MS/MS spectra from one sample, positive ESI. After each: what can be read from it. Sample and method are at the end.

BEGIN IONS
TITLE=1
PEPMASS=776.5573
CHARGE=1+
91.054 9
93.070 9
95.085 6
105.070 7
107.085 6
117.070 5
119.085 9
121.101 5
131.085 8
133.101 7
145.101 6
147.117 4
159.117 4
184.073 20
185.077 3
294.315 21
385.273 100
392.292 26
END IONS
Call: Ion formula C45H79NO7P+; adduct and structure open. Likely class: Glycerophospholipids. Eluted at 1292 s.
Peak formulas, by exact mass: 392.292: C20H43NO4P+ | 385.273: C25H37O3+ | 294.315: C20H40N+ | 184.073: C5H15NO4P+ | 145.101: C11H13+ | 133.101: C10H13+ | 131.085: C10H11+ | 121.101: C9H13+ | 119.085: C9H11+ | 117.070: C9H9+ | 107.085: C8H11+ | 105.070: C8H9+ | 95.085: C7H11+ | 93.070: C7H9+ | 91.054: C7H7+

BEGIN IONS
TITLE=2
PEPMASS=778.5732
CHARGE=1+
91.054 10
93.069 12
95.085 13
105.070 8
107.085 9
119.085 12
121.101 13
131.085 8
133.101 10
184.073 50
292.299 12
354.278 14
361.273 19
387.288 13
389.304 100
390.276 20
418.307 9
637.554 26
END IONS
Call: Ion formula C45H81NO7P+; adduct and structure open. Eluted at 1311 s.
Peak formulas, by exact mass: 637.554: C43H73O3+ | 418.307: C22H45NO4P+ | 390.276: C20H41NO4P+ | 389.304: C25H41O3+ | 387.288: C25H39O3+ | 361.273: C23H37O3+ | 354.278: C24H36NO+ | 292.299: C20H38N+ | 184.073: C5H15NO4P+ | 133.101: C10H13+ | 131.085: C10H11+ | 121.101: C9H13+ | 119.085: C9H11+ | 107.085: C8H11+ | 105.070: C8H9+ | 95.085: C7H11+ | 93.069: C7H9+ | 91.054: C7H7+

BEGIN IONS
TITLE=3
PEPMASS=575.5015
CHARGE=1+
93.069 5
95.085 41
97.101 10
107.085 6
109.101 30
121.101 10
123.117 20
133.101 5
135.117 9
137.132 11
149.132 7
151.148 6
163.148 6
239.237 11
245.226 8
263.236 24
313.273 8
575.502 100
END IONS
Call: Ion formula C37H67O4+; adduct and structure open. Likely class: Glycerolipids. Eluted at 1345 s.
Peak formulas, by exact mass: 575.502: C37H67O4+ (precursor) | 313.273: C19H37O3+ | 263.236: C18H31O+ | 245.226: C18H29+ | 239.237: C16H31O+ | 163.148: C12H19+ | 151.148: C11H19+ | 149.132: C11H17+ | 137.132: C10H17+ | 135.117: C10H15+ | 133.101: C10H13+ | 123.117: C9H15+ | 121.101: C9H13+ | 109.101: C8H13+ | 107.085: C8H11+ | 97.101: C7H13+ | 95.085: C7H11+ | 93.069: C7H9+

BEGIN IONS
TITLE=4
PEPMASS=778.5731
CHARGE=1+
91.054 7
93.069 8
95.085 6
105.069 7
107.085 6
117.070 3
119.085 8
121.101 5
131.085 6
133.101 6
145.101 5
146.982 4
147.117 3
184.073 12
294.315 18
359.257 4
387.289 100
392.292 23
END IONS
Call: Ion formula C45H81NO7P+; adduct and structure open. Likely class: Glycerophospholipids. Eluted at 1346 s.
Peak formulas, by exact mass: 392.292: C20H43NO4P+ | 387.289: C25H39O3+ | 359.257: C23H35O3+ | 294.315: C20H40N+ | 184.073: C5H15NO4P+ | 145.101: C11H13+ | 133.101: C10H13+ | 131.085: C10H11+ | 121.101: C9H13+ | 119.085: C9H11+ | 107.085: C8H11+ | 105.069: C8H9+ | 95.085: C7H11+ | 93.069: C7H9+ | 91.054: C7H7+

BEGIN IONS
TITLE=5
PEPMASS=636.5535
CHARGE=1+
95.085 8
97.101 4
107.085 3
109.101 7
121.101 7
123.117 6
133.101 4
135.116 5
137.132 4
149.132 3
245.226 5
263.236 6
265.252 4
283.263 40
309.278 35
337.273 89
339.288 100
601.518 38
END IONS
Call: Fragments are those of a diacylglycerol. Mass fits DG 18:1_18:2, C39H70O5, as [M+NH4]+. Eluted at 1348 s.
Peak formulas, by exact mass: 601.518: C39H69O4+ (loss of H2O + NH3) | 339.288: C21H39O3+ | 337.273: C21H37O3+ | 309.278: C20H37O2+ | 283.263: C18H35O2+ | 263.236: C18H31O+ | 245.226: C18H29+ | 135.116: C10H15+ | 133.101: C10H13+ | 123.117: C9H15+ | 121.101: C9H13+ | 109.101: C8H13+ | 95.085: C7H11+

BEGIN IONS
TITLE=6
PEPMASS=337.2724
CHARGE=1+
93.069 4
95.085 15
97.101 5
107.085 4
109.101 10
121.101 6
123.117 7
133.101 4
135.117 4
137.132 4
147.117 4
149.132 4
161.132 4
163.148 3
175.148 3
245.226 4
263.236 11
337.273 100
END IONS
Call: Ion formula C21H37O3+; adduct and structure open. Eluted at 1351 s.
Peak formulas, by exact mass: 337.273: C21H37O3+ (precursor) | 263.236: C18H31O+ (loss of C3H6O2) | 245.226: C18H29+ (loss of C3H8O3) | 175.148: C13H19+ | 163.148: C12H19+ | 161.132: C12H17+ | 149.132: C11H17+ | 147.117: C11H15+ | 137.132: C10H17+ | 135.117: C10H15+ | 133.101: C10H13+ | 123.117: C9H15+ | 121.101: C9H13+ | 109.101: C8H13+ | 107.085: C8H11+ | 97.101: C7H13+ | 95.085: C7H11+ | 93.069: C7H9+

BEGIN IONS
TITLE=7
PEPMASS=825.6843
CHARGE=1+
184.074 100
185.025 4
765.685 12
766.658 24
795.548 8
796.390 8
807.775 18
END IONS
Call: The ion is best explained as C48H94N2O6P+. Eluted at 1357 s.
Peak formulas, by exact mass: 184.074: C12H10NO+

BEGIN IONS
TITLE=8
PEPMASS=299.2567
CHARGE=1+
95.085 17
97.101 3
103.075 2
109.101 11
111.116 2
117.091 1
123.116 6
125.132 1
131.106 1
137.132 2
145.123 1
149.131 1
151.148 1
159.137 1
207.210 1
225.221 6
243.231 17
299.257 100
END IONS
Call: Ion formula C18H35O3+; adduct and structure open. Likely class: Glycerolipids. Eluted at 1366 s.
Peak formulas, by exact mass: 299.257: C18H35O3+ (precursor) | 243.231: C15H31O2+ (loss of C3H4O) | 225.221: C15H29O+ (loss of C3H6O2) | 207.210: C15H27+ (loss of C3H8O3) | 159.137: C9H19O2+ | 151.148: C11H19+ | 145.123: C8H17O2+ | 137.132: C10H17+ | 131.106: C7H15O2+ | 125.132: C9H17+ | 123.116: C9H15+ | 117.091: C6H13O2+ | 111.116: C8H15+ | 109.101: C8H13+ | 103.075: C5H11O2+ | 97.101: C7H13+ | 95.085: C7H11+

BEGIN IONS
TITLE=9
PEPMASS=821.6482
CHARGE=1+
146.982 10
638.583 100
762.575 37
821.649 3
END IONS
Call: Ion C46H91N2NaO6P+, likely [M+Na]+ of C46H91N2O6P; structure open. Likely class: Sphingolipids. Eluted at 1372 s.
Peak formulas, by exact mass: 821.649: C46H91N2NaO6P+ (precursor) | 762.575: C43H82NNaO6P+ (loss of C3H9N) | 638.583: C41H77NNaO2+ | 146.982: C2H5NaO4P+

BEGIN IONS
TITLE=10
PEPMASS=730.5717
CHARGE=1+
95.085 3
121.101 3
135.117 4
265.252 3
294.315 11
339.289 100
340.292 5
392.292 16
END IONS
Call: Ion formula C41H81NO7P+; adduct and structure open. Likely class: Glycerophospholipids. Eluted at 1381 s.
Peak formulas, by exact mass: 392.292: C20H43NO4P+ | 339.289: C21H39O3+ | 294.315: C20H40N+

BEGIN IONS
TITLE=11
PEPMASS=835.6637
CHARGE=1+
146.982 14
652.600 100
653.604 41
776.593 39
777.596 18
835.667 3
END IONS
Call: [M+Na]+ of SM 42:2;O2, C47H93N2O6P. Eluted at 1389 s.
Peak formulas, by exact mass: 835.667: C47H93N2NaO6P+ (precursor) | 776.593: C44H84NNaO6P+ (loss of C3H9N) | 146.982: C2H5NaO4P+

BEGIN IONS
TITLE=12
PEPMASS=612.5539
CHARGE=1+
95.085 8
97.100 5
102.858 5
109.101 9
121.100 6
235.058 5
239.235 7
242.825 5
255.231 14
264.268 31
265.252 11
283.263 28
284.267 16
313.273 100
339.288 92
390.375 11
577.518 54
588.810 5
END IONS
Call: Ion formula C37H74NO5+; adduct and structure open. Likely class: Glycerolipids. Eluted at 1399 s.
Peak formulas, by exact mass: 577.518: C37H69O4+ (loss of H2O + NH3) | 339.288: C21H39O3+ | 313.273: C19H37O3+ | 283.263: C18H35O2+ | 265.252: C18H33O+ | 264.268: C18H34N+ | 255.231: C16H31O2+ | 109.101: C8H13+ | 97.100: C7H13+ | 95.085: C7H11+

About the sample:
Instrument: LTQ Velos ETD
Study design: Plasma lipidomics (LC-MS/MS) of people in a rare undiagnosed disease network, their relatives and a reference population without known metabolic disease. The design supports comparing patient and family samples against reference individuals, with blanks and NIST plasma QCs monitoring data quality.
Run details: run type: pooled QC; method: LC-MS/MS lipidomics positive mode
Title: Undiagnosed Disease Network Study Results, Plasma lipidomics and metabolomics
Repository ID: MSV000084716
